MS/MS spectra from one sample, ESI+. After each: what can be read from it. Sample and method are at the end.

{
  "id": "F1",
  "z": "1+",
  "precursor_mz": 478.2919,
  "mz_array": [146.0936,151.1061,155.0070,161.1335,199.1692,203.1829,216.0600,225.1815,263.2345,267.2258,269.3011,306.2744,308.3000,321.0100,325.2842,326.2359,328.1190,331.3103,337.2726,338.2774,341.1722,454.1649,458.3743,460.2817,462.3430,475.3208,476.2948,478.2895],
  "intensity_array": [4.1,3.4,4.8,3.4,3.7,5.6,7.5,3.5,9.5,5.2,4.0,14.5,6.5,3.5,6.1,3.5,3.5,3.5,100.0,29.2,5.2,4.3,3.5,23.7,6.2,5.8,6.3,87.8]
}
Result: lysophosphatidylethanolamine; LPE 18:2; C23H44NO7P; [M+H]+. Retention time: 5.6 min.
Peaks: 478.2895 precursor | 460.2817 C23H43NO6P+ (loss of H2O) | 337.2726 C21H37O3+ (loss of C2H8NO4P) | 263.2345 C18H31O+ | 216.0600 C5H15NO6P+

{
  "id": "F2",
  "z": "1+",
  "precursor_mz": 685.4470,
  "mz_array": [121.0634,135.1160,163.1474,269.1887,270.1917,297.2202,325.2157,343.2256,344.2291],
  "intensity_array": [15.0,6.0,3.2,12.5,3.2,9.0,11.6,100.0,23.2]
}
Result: Composition C44H61O6+; not identified further. Likely class: Steroids and steroid derivatives. Retention time: 5.0 min.
Peaks: 343.2256 C22H31O3+ | 325.2157 C22H29O2+ | 297.2202 C21H29O+ | 269.1887 C19H25O+ | 135.1160 C10H15+ | 121.0634 C8H9O+

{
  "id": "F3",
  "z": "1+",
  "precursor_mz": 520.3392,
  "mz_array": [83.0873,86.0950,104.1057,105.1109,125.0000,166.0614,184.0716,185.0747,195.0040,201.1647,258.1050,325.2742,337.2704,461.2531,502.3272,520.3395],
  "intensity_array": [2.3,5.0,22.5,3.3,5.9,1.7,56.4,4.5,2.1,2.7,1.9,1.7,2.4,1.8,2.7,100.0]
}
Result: LPC 18:2, C26H50NO7P, [M+H]+; lysophosphatidylcholine by its class-specific fragments. Retention time: 5.6 min.
Peaks: 520.3395 precursor | 502.3272 C26H49NO6P+ (loss of H2O) | 337.2704 C21H37O3+ (loss of C5H14NO4P) | 184.0716 C5H15NO4P+ | 104.1057 C5H14NO+ | 86.0950 C5H12N+

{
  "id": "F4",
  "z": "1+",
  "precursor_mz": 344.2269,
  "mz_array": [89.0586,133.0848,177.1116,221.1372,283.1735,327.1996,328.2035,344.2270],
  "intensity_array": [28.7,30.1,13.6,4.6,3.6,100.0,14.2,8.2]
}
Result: [M+NH4]+ of C14H30O8: heptaethylene glycol, OCCOCCOCCOCCOCCOCCOCCO. Likely class: Organooxygen compounds. Retention time: 2.3 min.
Structure candidates for C14H30O8 [M+NH4]+, most likely first: heptaethylene glycol, OCCOCCOCCOCCOCCOCCOCCO: 0.97 | none of these: 0.03
Peaks: 344.2270 precursor | 327.1996 C14H31O8+ (loss of NH3) | 177.1116 C8H17O4+ (piece *CCOCCOCCOCCO) | 133.0848 C6H13O3+ (piece *CCOCCOCCO) | 89.0586 C4H9O2+ (piece *CCOCCO)

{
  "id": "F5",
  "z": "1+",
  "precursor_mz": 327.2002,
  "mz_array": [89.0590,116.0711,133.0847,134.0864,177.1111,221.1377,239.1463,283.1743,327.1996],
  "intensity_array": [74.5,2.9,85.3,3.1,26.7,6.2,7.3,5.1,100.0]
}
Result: Composition C14H31O8+; not identified further. Likely class: Organooxygen compounds. May be an in-source fragment of F4. Retention time: 2.3 min.
Peaks: 327.1996 precursor | 283.1743 C12H27O7+ (loss of C2H4O) | 239.1463 C10H23O6+ (loss of C4H8O2) | 221.1377 C10H21O5+ (loss of C4H10O3) | 177.1111 C8H17O4+ (loss of C6H14O4) | 133.0847 C6H13O3+ (loss of C8H18O5) | 89.0590 C4H9O2+

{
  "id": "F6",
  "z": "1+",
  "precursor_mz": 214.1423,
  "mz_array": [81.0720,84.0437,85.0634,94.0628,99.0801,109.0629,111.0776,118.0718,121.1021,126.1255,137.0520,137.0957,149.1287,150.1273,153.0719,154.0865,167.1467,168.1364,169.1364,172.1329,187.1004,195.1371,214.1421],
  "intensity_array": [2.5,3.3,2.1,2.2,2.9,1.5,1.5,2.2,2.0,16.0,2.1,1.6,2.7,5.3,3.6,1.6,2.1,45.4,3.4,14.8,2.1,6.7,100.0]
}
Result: C11H20NO3+; most likely C11H19NO3 as [M+H]+. No structure assigned. Likely class: Carboxylic acids and derivatives. Retention time: 3.7 min.
Structure candidates for C11H19NO3 [M+H]+, most likely first: CC(=O)NC(CC1CCCCC1)C(=O)O: 0.05 | 2-acetamidonon-8-enoic acid, C=CCCCCCC(NC(C)=O)C(=O)O: 0.05 | none of these: 0.90
Peaks: 214.1421 precursor | 172.1329 C9H18NO2+ (loss of C2H2O) | 168.1364 C10H18NO+ (loss of CH2O2) | 150.1273 C10H16N+ (loss of CH2O2 + H2O) | 99.0801 C6H11O+ (loss of C5H9NO2) | 85.0634 C5H9O+ (loss of C6H11NO2) | 84.0437 C4H6NO+ (loss of C7H14O2)

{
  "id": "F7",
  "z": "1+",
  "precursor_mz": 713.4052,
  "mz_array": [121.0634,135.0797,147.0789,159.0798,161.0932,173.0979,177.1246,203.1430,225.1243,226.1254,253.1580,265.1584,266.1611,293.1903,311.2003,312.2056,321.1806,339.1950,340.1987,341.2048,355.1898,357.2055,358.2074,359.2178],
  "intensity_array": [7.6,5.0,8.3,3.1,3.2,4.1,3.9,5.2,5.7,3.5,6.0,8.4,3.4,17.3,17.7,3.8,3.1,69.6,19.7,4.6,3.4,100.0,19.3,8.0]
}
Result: Composition C44H57O8+; not identified further. Likely class: Steroids and steroid derivatives. Retention time: 4.1 min.
Peaks: 359.2178 C22H31O4+ | 357.2055 C22H29O4+ | 339.1950 C22H27O3+ | 311.2003 C21H27O2+ | 265.1584 C19H21O+ | 253.1580 C18H21O+ | 225.1243 C16H17O+ | 147.0789 C10H11O+ | 135.0797 C9H11O+ | 121.0634 C8H9O+

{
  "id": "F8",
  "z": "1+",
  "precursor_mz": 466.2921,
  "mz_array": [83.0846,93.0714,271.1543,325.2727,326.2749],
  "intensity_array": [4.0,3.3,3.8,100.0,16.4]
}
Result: lysophosphatidylethanolamine; LPE 17:1; C22H44NO7P; [M+H]+. Retention time: 5.6 min.
Peaks: 325.2727 C20H37O3+ (loss of C2H8NO4P)

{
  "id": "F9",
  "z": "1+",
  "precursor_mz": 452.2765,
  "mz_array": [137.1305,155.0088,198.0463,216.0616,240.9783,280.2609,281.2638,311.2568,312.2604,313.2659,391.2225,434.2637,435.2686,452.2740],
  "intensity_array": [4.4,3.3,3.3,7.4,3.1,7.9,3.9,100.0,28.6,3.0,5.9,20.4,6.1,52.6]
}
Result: [M+H]+ of LPE 16:1, C21H42NO7P (rule-based lipid annotation). Double-bond position and branching are not determined. Retention time: 5.4 min.
Peaks: 452.2740 precursor | 434.2637 C21H41NO6P+ (loss of H2O) | 391.2225 C19H36O6P+ (loss of C2H7NO) | 311.2568 C19H35O3+ (loss of C2H8NO4P) | 280.2609 C18H34NO+ (loss of C3H9O6P) | 216.0616 C5H15NO6P+ | 137.1305 C10H17+

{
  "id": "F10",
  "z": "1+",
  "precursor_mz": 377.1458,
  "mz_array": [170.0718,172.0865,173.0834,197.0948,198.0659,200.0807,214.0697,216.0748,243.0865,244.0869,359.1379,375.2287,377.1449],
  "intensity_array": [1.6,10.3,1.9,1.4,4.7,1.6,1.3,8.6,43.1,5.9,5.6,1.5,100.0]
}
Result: Level 3: C17H20N4O6 | [M+H]+ | Riboflavin or isomer | Cc1cc2nc3c(=O)[nH]c(=O)nc-3n(CC(O)C(O)C(O)CO)c2cc1C. (Organoheterocyclic compounds / Pteridines and derivatives). Retention time: 2.5 min.
Peaks: 377.1449 precursor | 243.0865 C12H11N4O2+ (loss of C5H10O4) | 200.0807 C11H10N3O+ (loss of C6H11NO5) | 172.0865 C10H10N3+

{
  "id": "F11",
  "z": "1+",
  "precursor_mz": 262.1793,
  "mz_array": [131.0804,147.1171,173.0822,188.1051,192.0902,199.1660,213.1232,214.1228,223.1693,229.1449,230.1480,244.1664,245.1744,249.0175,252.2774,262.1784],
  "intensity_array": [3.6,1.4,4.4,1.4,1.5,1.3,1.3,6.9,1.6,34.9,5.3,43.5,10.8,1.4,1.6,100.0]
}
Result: C16H24NO2+; most likely C16H23NO2 as [M+H]+. No structure assigned. Retention time: 5.6 min.
Peaks: 262.1784 precursor | 245.1744 C16H23NO+• | 244.1664 C16H22NO+ (loss of H2O) | 229.1449 C15H19NO+• | 173.0822 C11H11NO+•

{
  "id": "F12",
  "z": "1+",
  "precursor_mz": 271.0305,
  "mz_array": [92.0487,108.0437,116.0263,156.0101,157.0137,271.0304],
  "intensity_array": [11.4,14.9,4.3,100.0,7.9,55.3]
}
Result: C9H10N4O2S2, seen as [M+H]+. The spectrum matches sulfamethizole, Cc1nnc(NS(=O)(=O)c2ccc(N)cc2)s1 (MSI level 2). Belongs to Benzenoids / Benzene and substituted derivatives. Retention time: 2.5 min.
Peaks: 271.0304 precursor | 156.0101 C6H6NO2S+ (piece *S(=O)(=O)c1ccc(N)cc1) | 116.0263 C3H6N3S+ (loss of C6H5NO2S) | 108.0437 C6H6NO+ (loss of C3H5N3OS2) | 92.0487 C6H6N+ (piece *c1ccc(N)cc1)

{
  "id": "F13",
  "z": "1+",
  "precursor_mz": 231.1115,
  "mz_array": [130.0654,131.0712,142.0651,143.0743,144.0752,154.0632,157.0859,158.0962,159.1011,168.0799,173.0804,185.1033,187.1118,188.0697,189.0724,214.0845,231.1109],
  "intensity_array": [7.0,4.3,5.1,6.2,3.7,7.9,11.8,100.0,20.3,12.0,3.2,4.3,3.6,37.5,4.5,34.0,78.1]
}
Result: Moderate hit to Tetrahydroharman-3-carboxylic acid, CC1NC(C(=O)O)Cc2c1[nH]c1ccccc21; C13H14N2O2 as [M+H]+. The formula is firmer than the structure. Compound class: Harmala alkaloids. Retention time: 2.1 min.
Peaks: 231.1109 precursor | 214.0845 C13H12NO2+ (loss of NH3) | 188.0697 C11H10NO2+ (loss of C2H5N) | 168.0799 C12H10N+ (loss of CH5NO2) | 158.0962 C11H12N+ (loss of C2H3NO2) | 154.0632 C11H8N+ (loss of C2H7NO2)

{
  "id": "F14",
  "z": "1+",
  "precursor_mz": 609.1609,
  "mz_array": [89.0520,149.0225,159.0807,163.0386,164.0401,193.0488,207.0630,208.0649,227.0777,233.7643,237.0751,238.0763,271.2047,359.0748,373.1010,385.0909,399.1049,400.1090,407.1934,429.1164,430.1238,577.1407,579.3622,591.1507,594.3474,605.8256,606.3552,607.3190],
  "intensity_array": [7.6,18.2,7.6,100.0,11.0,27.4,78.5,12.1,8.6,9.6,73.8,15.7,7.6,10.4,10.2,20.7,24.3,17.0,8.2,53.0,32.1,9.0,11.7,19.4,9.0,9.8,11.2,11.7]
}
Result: C31H29O13+; most likely C31H28O13 as [M+H]+. No structure assigned. Retention time: 5.6 min.
Peaks: 430.1238 C22H22O9+• | 429.1164 C22H21O9+ (loss of C9H8O4) | 400.1090 C28H16O3+• | 399.1049 C21H19O8+ | 385.0909 C20H17O8+ | 359.0748 C18H15O8+ | 237.0751 C12H13O5+ | 207.0630 C11H11O4+ | 193.0488 C10H9O4+ | 163.0386 C9H7O3+ | 149.0225 C8H5O3+

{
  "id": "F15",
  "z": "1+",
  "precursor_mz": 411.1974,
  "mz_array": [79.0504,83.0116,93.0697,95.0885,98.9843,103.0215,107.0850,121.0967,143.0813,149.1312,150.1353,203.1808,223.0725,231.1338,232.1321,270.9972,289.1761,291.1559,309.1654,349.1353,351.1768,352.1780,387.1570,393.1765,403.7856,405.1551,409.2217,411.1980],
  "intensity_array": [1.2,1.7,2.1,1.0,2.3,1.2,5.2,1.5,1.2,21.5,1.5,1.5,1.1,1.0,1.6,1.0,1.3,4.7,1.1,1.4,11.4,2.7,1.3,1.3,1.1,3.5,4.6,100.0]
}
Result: C19H32NaO8+; most likely C19H32O8 as [M+Na]+. No structure assigned. Likely class: Carboxylic acids and derivatives. Retention time: 5.2 min.
Peaks: 411.1980 precursor | 231.1338 C13H20NaO2+ (loss of C6H12O6) | 149.1312 C11H17+ | 107.0850 C8H11+ | 93.0697 C7H9+ | 83.0116 C4H3O2+

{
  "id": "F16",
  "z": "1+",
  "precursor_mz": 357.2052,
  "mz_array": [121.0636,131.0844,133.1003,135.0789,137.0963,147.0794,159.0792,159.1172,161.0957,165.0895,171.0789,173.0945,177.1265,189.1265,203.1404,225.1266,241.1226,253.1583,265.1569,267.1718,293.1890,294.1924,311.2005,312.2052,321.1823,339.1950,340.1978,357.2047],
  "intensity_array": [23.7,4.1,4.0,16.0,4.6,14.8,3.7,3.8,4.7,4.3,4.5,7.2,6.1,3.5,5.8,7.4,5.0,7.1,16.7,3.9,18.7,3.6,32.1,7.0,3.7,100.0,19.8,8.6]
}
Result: C22H29O4+; most likely C22H28O4 as [M+H]+. No structure assigned. Likely class: Steroids and steroid derivatives. Retention time: 4.1 min.
Structure candidates for C22H28O4 [M+H]+, most likely first: CC(C(=O)O)C1CCC2C3CCC4=CC(=O)C=CC4(C)C3C(=O)CC12C: 0.08 | CC1CC2C3CCC4=CC(=O)C=CC4(C)C3CCC2(C)C1C(=O)C(=O)O: 0.05 | CC(C(=O)O)C1CCC2C3CCC4=CC(=O)C=CC4(C)C3CC(=O)C12C (in silico): 0.05 | CC1CC2C3CCC4=CC(=O)C=CC4(C)C34OC4CC2(C)C1C(=O)CO: 0.04 | none of these: 0.78
Peaks: 357.2047 precursor | 339.1950 C22H27O3+ (loss of H2O) | 293.1890 C21H25O+ (loss of CH2O2 + H2O) | 265.1569 C19H21O+ (loss of C3H8O3) | 253.1583 C18H21O+ (loss of C4H8O3) | 225.1266 C16H17O+ (loss of C6H12O3) | 203.1404 C14H19O+ (loss of C8H10O3) | 177.1265 C12H17O+ (loss of C10H12O3) | 173.0945 C12H13O+ (loss of C10H16O3) | 171.0789 C12H11O+ (loss of C10H18O3) | 165.0895 C10H13O2+ (loss of C12H16O2) | 161.0957 C11H13O+ (loss of C11H16O3) | 147.0794 C10H11O+ | 135.0789 C9H11O+ | 131.0844 C10H11+ | 121.0636 C8H9O+

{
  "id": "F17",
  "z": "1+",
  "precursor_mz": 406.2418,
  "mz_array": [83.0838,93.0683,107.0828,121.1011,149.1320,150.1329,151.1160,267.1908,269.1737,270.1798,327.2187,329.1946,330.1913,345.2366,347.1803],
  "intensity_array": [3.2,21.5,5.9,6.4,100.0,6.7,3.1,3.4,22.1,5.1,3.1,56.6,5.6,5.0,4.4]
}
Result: C19H36NO8+; most likely C19H32O8 as [M+NH4]+. No structure assigned. Likely class: Carboxylic acids and derivatives. Retention time: 5.2 min.
Peaks: 329.1946 C17H29O6+ (loss of C2H7NO2) | 269.1737 C15H25O4+ (loss of C4H11NO4) | 149.1320 C11H17+ | 121.1011 C9H13+ | 93.0683 C7H9+

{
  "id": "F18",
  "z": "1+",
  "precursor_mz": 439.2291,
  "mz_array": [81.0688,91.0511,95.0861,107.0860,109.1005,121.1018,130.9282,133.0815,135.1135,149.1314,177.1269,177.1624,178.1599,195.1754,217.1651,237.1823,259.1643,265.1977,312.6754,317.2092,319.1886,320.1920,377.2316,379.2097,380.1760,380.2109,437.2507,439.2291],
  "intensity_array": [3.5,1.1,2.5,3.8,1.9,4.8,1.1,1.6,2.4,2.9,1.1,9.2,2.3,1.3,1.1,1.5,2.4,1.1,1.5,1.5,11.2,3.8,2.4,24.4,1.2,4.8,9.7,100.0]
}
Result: C21H36NaO8+; most likely C21H36O8 as [M+Na]+. No structure assigned. Likely class: Carboxylic acids and derivatives. Retention time: 5.7 min.
Peaks: 439.2291 precursor | 379.2097 C21H31O6+ (loss of H5NaO2) | 319.1886 C19H27O4+ (loss of C2H9NaO4) | 317.2092 C20H29O3+ (loss of CH7NaO5) | 265.1977 C13H29O5+ (loss of C8H7NaO3) | 259.1643 C15H24NaO2+ (loss of C6H12O6) | 177.1624 C13H21+ | 177.1269 C12H17O+ | 149.1314 C11H17+ | 109.1005 C8H13+ | 81.0688 C6H9+

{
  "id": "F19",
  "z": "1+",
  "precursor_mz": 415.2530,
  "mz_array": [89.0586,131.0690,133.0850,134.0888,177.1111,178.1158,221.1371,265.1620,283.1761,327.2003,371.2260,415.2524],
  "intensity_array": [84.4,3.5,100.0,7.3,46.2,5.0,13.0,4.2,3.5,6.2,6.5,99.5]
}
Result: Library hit: Nonaethylene glycol; C18H38O10; [M+H]+; C(COCCO)OCCOCCOCCOCCOCCOCCOCCO. (Organic oxygen compounds / Organooxygen compounds). Retention time: 2.6 min.
Peaks: 415.2524 precursor | 371.2260 C16H35O9+ (loss of C2H4O) | 327.2003 C14H31O8+ (piece *OCCOCCOCCOCCOCCOCCOCCO) | 265.1620 C12H25O6+ (piece *CCOCCOCCOCCOCCOCCO) | 221.1371 C10H21O5+ (piece *CCOCCOCCOCCOCCO) | 177.1111 C8H17O4+ (piece *CCOCCOCCOCCO) | 133.0850 C6H13O3+ (piece *CCOCCOCCO) | 131.0690 C6H11O3+ | 89.0586 C4H9O2+ (piece *CCOCCO)

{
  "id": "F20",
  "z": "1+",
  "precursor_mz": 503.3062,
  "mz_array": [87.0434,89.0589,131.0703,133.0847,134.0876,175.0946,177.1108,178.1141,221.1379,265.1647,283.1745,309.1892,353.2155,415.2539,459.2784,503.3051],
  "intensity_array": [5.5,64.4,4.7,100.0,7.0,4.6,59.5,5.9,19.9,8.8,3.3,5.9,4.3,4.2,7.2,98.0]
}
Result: [M+H]+ of undecaethylene glycol (C22H46O12); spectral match. OCCOCCOCCOCCOCCOCCOCCOCCOCCOCCOCCO. Belongs to Organic oxygen compounds > Organooxygen compounds. Retention time: 2.8 min.
Peaks: 503.3051 precursor | 283.1745 C12H27O7+ (piece *OCCOCCOCCOCCOCCOCCO) | 221.1379 C10H21O5+ (piece *CCOCCOCCOCCOCCO) | 177.1108 C8H17O4+ (piece *CCOCCOCCOCCO) | 175.0946 C8H15O4+ | 133.0847 C6H13O3+ (piece *CCOCCOCCO) | 131.0703 C6H11O3+ | 89.0589 C4H9O2+ (piece *CCOCCO) | 87.0434 C4H7O2+

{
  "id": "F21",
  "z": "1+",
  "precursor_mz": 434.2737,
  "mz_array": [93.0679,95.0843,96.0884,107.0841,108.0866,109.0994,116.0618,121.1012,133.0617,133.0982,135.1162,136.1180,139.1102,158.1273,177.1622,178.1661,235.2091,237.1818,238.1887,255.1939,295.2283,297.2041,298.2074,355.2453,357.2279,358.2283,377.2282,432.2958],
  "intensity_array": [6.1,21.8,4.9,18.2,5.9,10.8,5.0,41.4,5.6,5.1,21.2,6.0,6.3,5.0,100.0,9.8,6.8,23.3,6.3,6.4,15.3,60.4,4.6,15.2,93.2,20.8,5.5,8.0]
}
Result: C21H40NO8+; most likely C21H36O8 as [M+NH4]+. No structure assigned. Likely class: Carboxylic acids and derivatives. Retention time: 5.7 min.
Structure candidates for C21H36O8 [M+NH4]+, most likely first: [7-acetyloxy-4,4-bis(3-acetyloxypropyl)heptyl] acetate, CC(=O)OCCCC(CCCOC(C)=O)(CCCOC(C)=O)CCCOC(C)=O: 0.07 | [(2S,3S,4R)-2,3,4-triacetyloxytridecyl] acetate, CCCCCCCCCC(OC(C)=O)C(OC(C)=O)C(COC(C)=O)OC(C)=O: 0.05 | none of these: 0.88
Peaks: 355.2453 C20H35O5+ (loss of CH5NO3) | 297.2041 C17H29O4+ (loss of C4H11NO4) | 255.1939 C15H27O3+ (loss of C6H13NO5) | 237.1818 C15H25O2+ (loss of C6H15NO6) | 177.1622 C13H21+ | 139.1102 C9H15O+ | 135.1162 C10H15+ | 121.1012 C9H13+ | 109.0994 C8H13+ | 107.0841 C8H11+ | 95.0843 C7H11+

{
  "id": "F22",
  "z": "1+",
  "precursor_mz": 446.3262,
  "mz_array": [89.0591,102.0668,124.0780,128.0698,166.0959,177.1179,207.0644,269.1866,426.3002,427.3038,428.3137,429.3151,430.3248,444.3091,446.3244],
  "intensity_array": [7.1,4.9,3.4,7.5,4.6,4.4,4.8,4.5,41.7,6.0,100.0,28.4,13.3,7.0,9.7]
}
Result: Composition C27H44NO4+; not identified further. Likely class: Steroids and steroid derivatives. Retention time: 3.9 min.
Peaks: 446.3244 precursor | 428.3137 C27H42NO3+ (loss of H2O) | 269.1866 C19H25O+ (loss of C8H19NO3) | 207.0644 C11H11O4+ | 128.0698 C6H10NO2+

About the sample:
Sample origin: Homo sapiens
Mass spectrometer: maXis
Preparation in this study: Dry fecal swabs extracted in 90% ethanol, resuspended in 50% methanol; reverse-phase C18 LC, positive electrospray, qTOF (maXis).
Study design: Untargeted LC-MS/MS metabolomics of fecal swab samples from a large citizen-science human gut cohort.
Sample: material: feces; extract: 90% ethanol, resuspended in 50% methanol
Dataset: AmericanGut3K dataset
